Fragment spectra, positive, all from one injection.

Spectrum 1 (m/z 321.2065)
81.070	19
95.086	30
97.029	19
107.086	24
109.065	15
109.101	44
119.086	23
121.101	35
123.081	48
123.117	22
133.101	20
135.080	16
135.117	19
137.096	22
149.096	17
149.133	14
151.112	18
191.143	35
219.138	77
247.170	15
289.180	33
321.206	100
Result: Composition C19H29O4+; not identified further. Retention time: 598 s.
Fragment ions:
- m/z 81.070 C6H9+
- m/z 95.086 C7H11+
- m/z 97.029 C5H5O2+
- m/z 107.086 C8H11+
- m/z 109.065 C7H9O+
- m/z 109.101 C8H13+
- m/z 119.086 C9H11+
- m/z 123.117 C9H15+
- m/z 135.080 C9H11O+
- m/z 135.117 C10H15+
- m/z 149.096 C10H13O+
- m/z 149.133 C11H17+
- m/z 151.112 C10H15O+
- m/z 191.143 C13H19O+
- m/z 219.138 C14H19O2+
- m/z 247.170 C16H23O2+ loss of C3H6O2
- m/z 289.180 C18H25O3+ loss of CH4O
- m/z 321.206 precursor

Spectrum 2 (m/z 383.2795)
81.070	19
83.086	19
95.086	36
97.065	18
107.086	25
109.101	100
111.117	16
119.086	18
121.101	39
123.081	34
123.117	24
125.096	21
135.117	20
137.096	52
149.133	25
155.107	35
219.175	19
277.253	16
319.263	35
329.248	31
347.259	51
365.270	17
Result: Composition C22H39O5+; not identified further. Retention time: 600 s.
Fragment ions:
- m/z 81.070 C6H9+
- m/z 83.086 C6H11+
- m/z 95.086 C7H11+
- m/z 97.065 C6H9O+
- m/z 107.086 C8H11+
- m/z 109.101 C8H13+
- m/z 111.117 C8H15+
- m/z 119.086 C9H11+
- m/z 123.117 C9H15+
- m/z 125.096 C8H13O+
- m/z 135.117 C10H15+
- m/z 149.133 C11H17+
- m/z 155.107 C9H15O2+
- m/z 219.175 C15H23O+
- m/z 277.253 C19H33O+
- m/z 319.263 C21H35O2+ loss of CH2O2 + H2O
- m/z 329.248 C22H33O2+ loss of 3 H2O
- m/z 347.259 C22H35O3+ loss of 2 H2O
- m/z 365.270 C22H37O4+ loss of H2O

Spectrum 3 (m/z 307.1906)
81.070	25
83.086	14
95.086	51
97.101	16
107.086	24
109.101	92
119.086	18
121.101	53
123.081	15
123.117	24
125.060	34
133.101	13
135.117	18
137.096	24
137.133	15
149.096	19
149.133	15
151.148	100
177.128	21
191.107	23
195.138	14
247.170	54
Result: Composition C18H27O4+; not identified further. Retention time: 600 s.
Fragment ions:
- m/z 81.070 C6H9+
- m/z 83.086 C6H11+
- m/z 95.086 C7H11+
- m/z 97.101 C7H13+
- m/z 107.086 C8H11+
- m/z 109.101 C8H13+
- m/z 119.086 C9H11+
- m/z 123.117 C9H15+
- m/z 125.060 C7H9O2+
- m/z 135.117 C10H15+
- m/z 137.133 C10H17+
- m/z 149.096 C10H13O+
- m/z 149.133 C11H17+
- m/z 151.148 C11H19+
- m/z 177.128 C12H17O+
- m/z 191.107 C12H15O2+
- m/z 195.138 C12H19O2+
- m/z 247.170 C16H23O2+ loss of C2H4O2

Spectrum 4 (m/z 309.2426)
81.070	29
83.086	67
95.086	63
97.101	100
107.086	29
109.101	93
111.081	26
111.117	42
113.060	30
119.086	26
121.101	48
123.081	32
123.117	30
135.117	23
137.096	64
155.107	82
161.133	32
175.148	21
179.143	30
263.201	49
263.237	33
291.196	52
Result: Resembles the [M+H]+ spectrum of FA 18:2 (m/z 281.2475); the precursor differs by +CO. Likely C19H32O3, observed as [M+H]+. The scaffold is a hypothesis. Retention time: 600 s.
Fragment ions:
- m/z 81.070 C6H9+
- m/z 83.086 C6H11+
- m/z 95.086 C7H11+
- m/z 97.101 C7H13+
- m/z 107.086 C8H11+
- m/z 109.101 C8H13+
- m/z 111.081 C7H11O+
- m/z 111.117 C8H15+
- m/z 119.086 C9H11+
- m/z 123.117 C9H15+
- m/z 135.117 C10H15+
- m/z 161.133 C12H17+
- m/z 175.148 C13H19+
- m/z 179.143 C12H19O+
- m/z 263.237 C18H31O+ loss of CH2O2

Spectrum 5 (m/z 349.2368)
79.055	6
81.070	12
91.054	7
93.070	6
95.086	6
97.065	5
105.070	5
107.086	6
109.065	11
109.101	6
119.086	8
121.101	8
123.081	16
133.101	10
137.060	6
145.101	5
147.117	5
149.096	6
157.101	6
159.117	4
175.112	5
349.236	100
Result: Ion formula probably C21H33O4+. Retention time: 601 s.
Fragment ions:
- m/z 79.055 C6H7+
- m/z 81.070 C6H9+
- m/z 91.054 C7H7+
- m/z 93.070 C7H9+
- m/z 95.086 C7H11+
- m/z 97.065 C6H9O+
- m/z 105.070 C8H9+
- m/z 107.086 C8H11+
- m/z 109.065 C7H9O+
- m/z 109.101 C8H13+
- m/z 119.086 C9H11+
- m/z 137.060 C8H9O2+
- m/z 145.101 C11H13+
- m/z 147.117 C11H15+
- m/z 149.096 C10H13O+
- m/z 157.101 C12H13+
- m/z 159.117 C12H15+
- m/z 175.112 C12H15O+
- m/z 349.236 precursor

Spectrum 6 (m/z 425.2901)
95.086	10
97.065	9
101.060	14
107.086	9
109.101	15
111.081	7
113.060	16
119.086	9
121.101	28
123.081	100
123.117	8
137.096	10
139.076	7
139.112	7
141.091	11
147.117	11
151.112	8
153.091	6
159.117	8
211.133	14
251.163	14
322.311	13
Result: Composition C24H41O6+; not identified further. Retention time: 603 s.
Fragment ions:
- m/z 95.086 C7H11+
- m/z 97.065 C6H9O+
- m/z 101.060 C5H9O2+
- m/z 107.086 C8H11+
- m/z 109.101 C8H13+
- m/z 111.081 C7H11O+
- m/z 113.060 C6H9O2+
- m/z 119.086 C9H11+
- m/z 123.117 C9H15+
- m/z 139.076 C8H11O2+
- m/z 139.112 C9H15O+
- m/z 141.091 C8H13O2+
- m/z 147.117 C11H15+
- m/z 151.112 C10H15O+
- m/z 153.091 C9H13O2+
- m/z 159.117 C12H15+
- m/z 211.133 C12H19O3+
- m/z 251.163 C15H23O3+

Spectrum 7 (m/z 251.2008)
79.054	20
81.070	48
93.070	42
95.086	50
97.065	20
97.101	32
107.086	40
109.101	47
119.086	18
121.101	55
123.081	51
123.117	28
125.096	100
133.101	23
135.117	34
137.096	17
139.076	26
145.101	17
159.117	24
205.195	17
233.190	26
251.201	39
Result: Composition C16H27O2+; not identified further. Retention time: 603 s.
Fragment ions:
- m/z 79.054 C6H7+
- m/z 81.070 C6H9+
- m/z 93.070 C7H9+
- m/z 95.086 C7H11+
- m/z 97.065 C6H9O+
- m/z 97.101 C7H13+
- m/z 107.086 C8H11+
- m/z 109.101 C8H13+
- m/z 119.086 C9H11+
- m/z 123.117 C9H15+
- m/z 125.096 C8H13O+
- m/z 135.117 C10H15+
- m/z 139.076 C8H11O2+
- m/z 205.195 C15H25+ loss of CH2O2
- m/z 233.190 C16H25O+ loss of H2O
- m/z 251.201 precursor

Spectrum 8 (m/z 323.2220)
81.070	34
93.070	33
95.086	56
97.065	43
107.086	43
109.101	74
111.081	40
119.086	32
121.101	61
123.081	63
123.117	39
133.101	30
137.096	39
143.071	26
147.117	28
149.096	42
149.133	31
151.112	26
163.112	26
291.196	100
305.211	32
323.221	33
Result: Composition C19H31O4+; not identified further. Retention time: 605 s.
Fragment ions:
- m/z 81.070 C6H9+
- m/z 93.070 C7H9+
- m/z 95.086 C7H11+
- m/z 97.065 C6H9O+
- m/z 107.086 C8H11+
- m/z 109.101 C8H13+
- m/z 111.081 C7H11O+
- m/z 119.086 C9H11+
- m/z 123.117 C9H15+
- m/z 143.071 C7H11O3+
- m/z 147.117 C11H15+
- m/z 149.096 C10H13O+
- m/z 149.133 C11H17+
- m/z 151.112 C10H15O+
- m/z 163.112 C11H15O+
- m/z 291.196 C18H27O3+ loss of CH4O
- m/z 305.211 C19H29O3+ loss of H2O
- m/z 323.221 precursor

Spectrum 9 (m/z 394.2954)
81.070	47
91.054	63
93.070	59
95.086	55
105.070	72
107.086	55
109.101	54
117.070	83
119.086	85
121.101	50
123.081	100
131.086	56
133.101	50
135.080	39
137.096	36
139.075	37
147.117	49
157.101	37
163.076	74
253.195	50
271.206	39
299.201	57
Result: Composition C23H40NO4+; not identified further. Retention time: 605 s.
Fragment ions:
- m/z 81.070 C6H9+
- m/z 91.054 C7H7+
- m/z 93.070 C7H9+
- m/z 95.086 C7H11+
- m/z 105.070 C8H9+
- m/z 107.086 C8H11+
- m/z 109.101 C8H13+
- m/z 117.070 C9H9+
- m/z 119.086 C9H11+
- m/z 131.086 C10H11+
- m/z 135.080 C9H11O+
- m/z 139.075 C8H11O2+
- m/z 147.117 C11H15+
- m/z 157.101 C12H13+
- m/z 163.076 C10H11O2+
- m/z 299.201 C20H27O2+ loss of C3H13NO2

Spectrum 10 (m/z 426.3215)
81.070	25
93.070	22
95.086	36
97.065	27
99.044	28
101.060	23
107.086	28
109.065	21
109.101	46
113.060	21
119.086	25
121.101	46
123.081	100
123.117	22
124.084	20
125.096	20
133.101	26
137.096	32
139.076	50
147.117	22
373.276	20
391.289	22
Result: Ion C24H44NO5+, likely [M+NH4]+ of C24H40O5; structure open. Retention time: 606 s.
Fragment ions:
- m/z 81.070 C6H9+
- m/z 93.070 C7H9+
- m/z 95.086 C7H11+
- m/z 97.065 C6H9O+
- m/z 99.044 C5H7O2+
- m/z 101.060 C5H9O2+
- m/z 107.086 C8H11+
- m/z 109.065 C7H9O+
- m/z 109.101 C8H13+
- m/z 113.060 C6H9O2+
- m/z 119.086 C9H11+
- m/z 123.117 C9H15+
- m/z 125.096 C8H13O+
- m/z 139.076 C8H11O2+
- m/z 147.117 C11H15+

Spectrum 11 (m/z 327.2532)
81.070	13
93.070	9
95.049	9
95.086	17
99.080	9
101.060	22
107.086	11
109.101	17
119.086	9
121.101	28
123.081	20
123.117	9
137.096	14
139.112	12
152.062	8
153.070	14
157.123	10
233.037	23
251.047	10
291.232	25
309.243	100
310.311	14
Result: Ion C19H35O4+, likely [M+H]+ of C19H34O4; structure open. Retention time: 606 s.
Fragment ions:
- m/z 81.070 C6H9+
- m/z 93.070 C7H9+
- m/z 95.049 C6H7O+
- m/z 95.086 C7H11+
- m/z 99.080 C6H11O+
- m/z 101.060 C5H9O2+
- m/z 107.086 C8H11+
- m/z 109.101 C8H13+
- m/z 119.086 C9H11+
- m/z 123.117 C9H15+
- m/z 139.112 C9H15O+
- m/z 157.123 C9H17O2+
- m/z 291.232 C19H31O2+ loss of 2 H2O
- m/z 309.243 C19H33O3+ loss of H2O

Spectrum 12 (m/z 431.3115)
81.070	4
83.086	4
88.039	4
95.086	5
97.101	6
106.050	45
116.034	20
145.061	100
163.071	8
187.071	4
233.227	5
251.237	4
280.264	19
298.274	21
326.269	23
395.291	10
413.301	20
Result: Ion C22H43N2O6+, likely [M+H]+ of C22H42N2O6; structure open. Likely class: Carboxylic acids and derivatives. Retention time: 607 s.
Possible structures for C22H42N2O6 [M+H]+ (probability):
- N-3-hydroxy-13-methyl-hexadecanoyl glycyl-serine, CC(C)CCCCCCCCCCCC(O)CC(=O)NCC(=O)NC(CO)C(=O)O (0.30)
- CCCCCCCCCCCCCCC(O)CC(=O)NCC(=O)NC(CO)C(=O)O (in silico) (0.03)
- CCCC(C)CCCCCCCCCC(O)CC(=O)NCC(=O)NC(CO)C(=O)O (0.03)
- not listed (0.64)
Fragment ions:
- m/z 81.070 C6H9+
- m/z 83.086 C6H11+
- m/z 88.039 C3H6NO2+
- m/z 95.086 C7H11+
- m/z 97.101 C7H13+
- m/z 106.050 C3H8NO3+
- m/z 116.034 C4H6NO3+
- m/z 145.061 C5H9N2O3+
- m/z 163.071 C5H11N2O4+
- m/z 187.071 C7H11N2O4+
- m/z 233.227 C17H29+
- m/z 251.237 C17H31O+
- m/z 280.264 C18H34NO+
- m/z 298.274 C18H36NO2+
- m/z 326.269 C19H36NO3+
- m/z 395.291 C22H39N2O4+ loss of 2 H2O
- m/z 413.301 C22H41N2O5+ loss of H2O

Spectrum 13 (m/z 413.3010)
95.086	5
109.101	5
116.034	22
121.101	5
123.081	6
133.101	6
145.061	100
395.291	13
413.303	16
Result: Composition C22H41N2O5+; not identified further. Another ion of the same compound would help confirm this. Possibly an in-source product of scan 12. Retention time: 608 s.
Fragment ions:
- m/z 95.086 C7H11+
- m/z 109.101 C8H13+
- m/z 116.034 C4H6NO3+
- m/z 145.061 C5H9N2O3+
- m/z 395.291 C22H39N2O4+ loss of H2O
- m/z 413.303 precursor

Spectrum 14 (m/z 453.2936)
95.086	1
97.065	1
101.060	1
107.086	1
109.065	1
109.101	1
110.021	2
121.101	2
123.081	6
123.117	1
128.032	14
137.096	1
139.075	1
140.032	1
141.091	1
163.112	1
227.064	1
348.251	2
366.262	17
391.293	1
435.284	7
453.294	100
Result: Ion C22H42N2NaO6+, likely [M+Na]+ of C22H42N2O6; structure open. Likely class: Carboxylic acids and derivatives. Retention time: 608 s.
Possible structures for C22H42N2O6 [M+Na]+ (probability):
- N-3-hydroxy-13-methyl-hexadecanoyl glycyl-serine, CC(C)CCCCCCCCCCCC(O)CC(=O)NCC(=O)NC(CO)C(=O)O (0.44)
- CCCCCCCCCCCCCCC(O)CC(=O)NCC(=O)NC(CO)C(=O)O (in silico) (0.05)
- not listed (0.51)
Fragment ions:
- m/z 95.086 C7H11+
- m/z 97.065 C6H9O+
- m/z 101.060 C5H9O2+
- m/z 107.086 C8H11+
- m/z 109.065 C7H9O+
- m/z 109.101 C8H13+
- m/z 110.021 C3H5NNaO2+
- m/z 123.117 C9H15+
- m/z 128.032 C3H7NNaO3+
- m/z 139.075 C8H11O2+
- m/z 140.032 C4H7NNaO3+
- m/z 141.091 C8H13O2+
- m/z 163.112 C11H15O+
- m/z 227.064 C7H12N2NaO5+
- m/z 348.251 C19H35NNaO3+
- m/z 366.262 C19H37NNaO4+ loss of C3H5NO2
- m/z 391.293 C21H40N2NaO3+ loss of CH2O3
- m/z 435.284 C22H40N2NaO5+ loss of H2O
- m/z 453.294 precursor

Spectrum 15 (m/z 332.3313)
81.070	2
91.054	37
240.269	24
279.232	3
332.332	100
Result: Benzyl-dimethyl-tetradecylammonium, CCCCCCCCCCCCCC[N+](C)(C)Cc1ccccc1 or a close isomer (C23H42N, [M]+). Likely class: Benzene and substituted derivatives. Retention time: 608 s.
Possible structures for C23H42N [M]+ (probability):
- Benzyl-dimethyl-tetradecylammonium, CCCCCCCCCCCCCC[N+](C)(C)Cc1ccccc1 (0.91)
- not listed (0.09)
Fragment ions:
- m/z 81.070 C6H9+
- m/z 91.054 C7H7+
- m/z 240.269 C16H34N+ loss of C7H8
- m/z 332.332 precursor

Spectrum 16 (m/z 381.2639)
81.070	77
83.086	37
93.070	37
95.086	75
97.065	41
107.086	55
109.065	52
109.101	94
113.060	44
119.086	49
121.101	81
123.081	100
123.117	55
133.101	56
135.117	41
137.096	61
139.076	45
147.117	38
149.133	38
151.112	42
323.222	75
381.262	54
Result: Composition C22H37O5+; not identified further. Retention time: 610 s.
Fragment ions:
- m/z 81.070 C6H9+
- m/z 83.086 C6H11+
- m/z 93.070 C7H9+
- m/z 95.086 C7H11+
- m/z 97.065 C6H9O+
- m/z 107.086 C8H11+
- m/z 109.065 C7H9O+
- m/z 109.101 C8H13+
- m/z 113.060 C6H9O2+
- m/z 119.086 C9H11+
- m/z 123.117 C9H15+
- m/z 135.117 C10H15+
- m/z 139.076 C8H11O2+
- m/z 147.117 C11H15+
- m/z 149.133 C11H17+
- m/z 151.112 C10H15O+
- m/z 323.222 C19H31O4+ loss of C3H6O
- m/z 381.262 precursor

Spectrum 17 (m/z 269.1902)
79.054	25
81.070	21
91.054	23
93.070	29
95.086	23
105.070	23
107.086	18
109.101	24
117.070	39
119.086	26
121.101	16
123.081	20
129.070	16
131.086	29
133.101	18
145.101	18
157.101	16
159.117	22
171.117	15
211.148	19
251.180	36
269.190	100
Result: Composition C19H25O+; not identified further. Retention time: 611 s.
Fragment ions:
- m/z 79.054 C6H7+
- m/z 81.070 C6H9+
- m/z 91.054 C7H7+
- m/z 93.070 C7H9+
- m/z 95.086 C7H11+
- m/z 105.070 C8H9+
- m/z 107.086 C8H11+
- m/z 109.101 C8H13+
- m/z 117.070 C9H9+
- m/z 119.086 C9H11+
- m/z 129.070 C10H9+
- m/z 131.086 C10H11+
- m/z 145.101 C11H13+
- m/z 157.101 C12H13+
- m/z 159.117 C12H15+
- m/z 171.117 C13H15+ loss of C6H10O
- m/z 211.148 C16H19+ loss of C3H6O
- m/z 251.180 C19H23+ loss of H2O
- m/z 269.190 precursor

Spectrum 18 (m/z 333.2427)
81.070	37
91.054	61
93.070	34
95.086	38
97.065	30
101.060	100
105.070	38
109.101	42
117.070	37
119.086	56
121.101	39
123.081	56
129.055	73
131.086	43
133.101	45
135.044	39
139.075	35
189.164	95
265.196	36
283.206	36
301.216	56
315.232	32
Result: Composition C21H33O3+; not identified further. Retention time: 611 s.
Fragment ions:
- m/z 81.070 C6H9+
- m/z 91.054 C7H7+
- m/z 93.070 C7H9+
- m/z 95.086 C7H11+
- m/z 97.065 C6H9O+
- m/z 101.060 C5H9O2+
- m/z 105.070 C8H9+
- m/z 109.101 C8H13+
- m/z 117.070 C9H9+
- m/z 119.086 C9H11+
- m/z 129.055 C6H9O3+
- m/z 131.086 C10H11+
- m/z 135.044 C8H7O2+
- m/z 139.075 C8H11O2+
- m/z 189.164 C14H21+
- m/z 265.196 C20H25+ loss of CH8O3
- m/z 283.206 C20H27O+ loss of CH6O2
- m/z 301.216 C20H29O2+ loss of CH4O
- m/z 315.232 C21H31O2+ loss of H2O

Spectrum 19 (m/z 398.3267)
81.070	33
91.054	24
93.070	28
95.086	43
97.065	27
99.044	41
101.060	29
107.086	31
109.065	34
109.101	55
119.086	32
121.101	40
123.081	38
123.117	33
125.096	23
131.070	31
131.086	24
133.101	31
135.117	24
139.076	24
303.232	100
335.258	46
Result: Ion formula probably C23H44NO4+. Retention time: 612 s.
Fragment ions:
- m/z 81.070 C6H9+
- m/z 91.054 C7H7+
- m/z 93.070 C7H9+
- m/z 95.086 C7H11+
- m/z 97.065 C6H9O+
- m/z 99.044 C5H7O2+
- m/z 101.060 C5H9O2+
- m/z 107.086 C8H11+
- m/z 109.065 C7H9O+
- m/z 109.101 C8H13+
- m/z 119.086 C9H11+
- m/z 123.117 C9H15+
- m/z 125.096 C8H13O+
- m/z 131.070 C6H11O3+
- m/z 131.086 C10H11+
- m/z 135.117 C10H15+
- m/z 139.076 C8H11O2+
- m/z 303.232 C20H31O2+ loss of C3H13NO2
- m/z 335.258 C21H35O3+ loss of C2H9NO

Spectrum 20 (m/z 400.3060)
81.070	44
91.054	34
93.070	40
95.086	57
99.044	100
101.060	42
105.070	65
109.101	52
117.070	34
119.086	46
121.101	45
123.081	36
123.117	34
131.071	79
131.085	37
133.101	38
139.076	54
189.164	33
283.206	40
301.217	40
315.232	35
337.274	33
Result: Ion formula probably C22H42NO5+. Retention time: 612 s.
Fragment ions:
- m/z 81.070 C6H9+
- m/z 91.054 C7H7+
- m/z 93.070 C7H9+
- m/z 95.086 C7H11+
- m/z 99.044 C5H7O2+
- m/z 101.060 C5H9O2+
- m/z 105.070 C8H9+
- m/z 109.101 C8H13+
- m/z 117.070 C9H9+
- m/z 119.086 C9H11+
- m/z 123.117 C9H15+
- m/z 131.071 C6H11O3+
- m/z 131.085 C10H11+
- m/z 139.076 C8H11O2+
- m/z 189.164 C14H21+
- m/z 283.206 C20H27O+
- m/z 301.217 C20H29O2+ loss of C2H13NO3
- m/z 315.232 C21H31O2+ loss of CH11NO3
- m/z 337.274 C21H37O3+ loss of CH5NO2

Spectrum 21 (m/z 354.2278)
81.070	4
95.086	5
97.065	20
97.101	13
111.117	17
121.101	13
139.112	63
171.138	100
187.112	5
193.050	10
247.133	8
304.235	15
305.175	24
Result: Ion C19H32NO5+, likely [M+NH4]+ of C19H28O5; structure open. Retention time: 614 s.
Fragment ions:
- m/z 81.070 C6H9+
- m/z 95.086 C7H11+
- m/z 97.065 C6H9O+
- m/z 97.101 C7H13+
- m/z 111.117 C8H15+
- m/z 139.112 C9H15O+
- m/z 171.138 C10H19O2+
- m/z 187.112 C13H15O+
- m/z 193.050 C10H9O4+
- m/z 305.175 C18H25O4+ loss of CH7NO

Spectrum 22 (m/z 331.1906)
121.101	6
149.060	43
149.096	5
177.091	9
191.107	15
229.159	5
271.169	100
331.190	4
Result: Composition C20H27O4+; not identified further. Retention time: 615 s.
Fragment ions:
- m/z 149.060 C9H9O2+
- m/z 149.096 C10H13O+
- m/z 177.091 C11H13O2+
- m/z 191.107 C12H15O2+
- m/z 229.159 C16H21O+
- m/z 271.169 C18H23O2+ loss of C2H4O2
- m/z 331.190 precursor

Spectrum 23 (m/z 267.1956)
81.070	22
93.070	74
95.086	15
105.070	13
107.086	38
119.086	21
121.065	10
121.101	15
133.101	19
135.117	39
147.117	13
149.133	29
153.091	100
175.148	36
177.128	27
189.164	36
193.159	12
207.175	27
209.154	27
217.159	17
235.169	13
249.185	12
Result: Composition C16H27O3+; not identified further. Retention time: 615 s.
Possible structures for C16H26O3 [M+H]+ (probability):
- COC(=O)C=C(C)CCC=C(C)CCC1OC1(C)C (0.16)
- not listed (0.84)
Fragment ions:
- m/z 81.070 C6H9+
- m/z 93.070 C7H9+
- m/z 95.086 C7H11+
- m/z 105.070 C8H9+
- m/z 107.086 C8H11+
- m/z 119.086 C9H11+
- m/z 121.065 C8H9O+
- m/z 135.117 C10H15+
- m/z 147.117 C11H15+
- m/z 149.133 C11H17+
- m/z 153.091 C9H13O2+
- m/z 175.148 C13H19+ loss of C3H8O3
- m/z 177.128 C12H17O+ loss of C4H10O2
- m/z 189.164 C14H21+ loss of C2H6O3
- m/z 193.159 C13H21O+ loss of C3H6O2
- m/z 207.175 C14H23O+ loss of C2H4O2
- m/z 209.154 C13H21O2+ loss of C3H6O
- m/z 217.159 C15H21O+ loss of CH6O2
- m/z 235.169 C15H23O2+ loss of CH4O
- m/z 249.185 C16H25O2+ loss of H2O

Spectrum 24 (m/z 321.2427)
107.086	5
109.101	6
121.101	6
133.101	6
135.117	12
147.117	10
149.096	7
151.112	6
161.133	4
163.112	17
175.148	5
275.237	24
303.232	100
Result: Ion C20H33O3+, likely [M+H]+ of C20H32O3; structure open. Retention time: 618 s.
Possible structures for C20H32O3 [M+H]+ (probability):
- 12,15-Epoxy-13,14-dimethyloctadeca-12,14,16-trienoic acid, CC=Cc1oc(CCCCCCCCCCC(=O)O)c(C)c1C (0.35)
- 6-Oxocativic acid, CC1=CC(=O)C2C(C)(C)CCCC2(C)C1CCC(C)CC(=O)O (0.06)
- not listed (0.59)
Fragment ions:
- m/z 107.086 C8H11+
- m/z 109.101 C8H13+
- m/z 135.117 C10H15+
- m/z 147.117 C11H15+
- m/z 149.096 C10H13O+
- m/z 151.112 C10H15O+
- m/z 161.133 C12H17+
- m/z 163.112 C11H15O+
- m/z 175.148 C13H19+
- m/z 275.237 C19H31O+ loss of CH2O2
- m/z 303.232 C20H31O2+ loss of H2O

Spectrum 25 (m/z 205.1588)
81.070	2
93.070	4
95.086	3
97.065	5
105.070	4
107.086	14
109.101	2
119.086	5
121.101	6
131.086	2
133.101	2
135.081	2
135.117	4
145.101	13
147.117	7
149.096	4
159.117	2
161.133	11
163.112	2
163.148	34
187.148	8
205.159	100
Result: Composition C14H21O+; not identified further. Retention time: 618 s.
Fragment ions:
- m/z 81.070 C6H9+
- m/z 93.070 C7H9+
- m/z 95.086 C7H11+
- m/z 97.065 C6H9O+
- m/z 105.070 C8H9+
- m/z 107.086 C8H11+ loss of C6H10O
- m/z 109.101 C8H13+ loss of C6H8O
- m/z 119.086 C9H11+ loss of C5H10O
- m/z 131.086 C10H11+ loss of C4H10O
- m/z 135.081 C9H11O+ loss of C5H10
- m/z 135.117 C10H15+ loss of C4H6O
- m/z 145.101 C11H13+ loss of C3H8O
- m/z 147.117 C11H15+ loss of C3H6O
- m/z 149.096 C10H13O+ loss of C4H8
- m/z 159.117 C12H15+ loss of C2H6O
- m/z 161.133 C12H17+ loss of C2H4O
- m/z 163.112 C11H15O+ loss of C3H6
- m/z 163.148 C12H19+ loss of C2H2O
- m/z 187.148 C14H19+ loss of H2O
- m/z 205.159 precursor

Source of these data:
Source: Pseudo-nitzschia cuspidata
Mass spectrometer: Q Exactive
Sample metadata: method: Q Exactive; treatment: jasmonic acid
Project: 220420 PcuspJA EnvMetabOrbi
